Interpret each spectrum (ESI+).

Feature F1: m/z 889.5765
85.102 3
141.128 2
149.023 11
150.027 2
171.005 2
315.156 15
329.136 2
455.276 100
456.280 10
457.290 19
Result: Unassigned. Retention time: 7.4 min.

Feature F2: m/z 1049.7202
86.097 100 C5H12N+
199.180 34 C11H23N2O+
201.123 16 C9H17N2O3+
227.175 25 C12H23N2O2+
229.118 17 C10H17N2O4+
240.232 28 C15H30NO+
342.201 16
351.263 23
369.274 23 C20H37N2O4+
699.460 14
Result: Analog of Surfactin D (CC(C)CCCCCCCCCCC1CC(=O)NC(CCC(=O)O)C(=O)NC(CC(C)C)C(=O)NC(CC(C)C)C(=O)NC(C(C)C)C(=O)NC(CC(=O)O)C(=O)NC(CC(C)C)C(=O)NC(CC(C)C)C(=O)O1); mass difference -0.9840, +HN -O. Formula C54H96N8O12, [M+H]+. Reads as O replaced by NH (such as acid to amide). The scaffold is a hypothesis. Retention time: 7.6 min.

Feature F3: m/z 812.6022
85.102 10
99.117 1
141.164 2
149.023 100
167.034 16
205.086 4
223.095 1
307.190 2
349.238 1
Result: No confident match or formula. Retention time: 7.3 min.

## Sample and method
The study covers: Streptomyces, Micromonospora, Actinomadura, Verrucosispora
Acquired on: Q Exactive
Method: Q Exactive, C18, positive mode
Extract: ethyl acetate
Medium: medium A1
Strain: PTE-083
Material: bacterial culture crude extract
Time: 7 days
Data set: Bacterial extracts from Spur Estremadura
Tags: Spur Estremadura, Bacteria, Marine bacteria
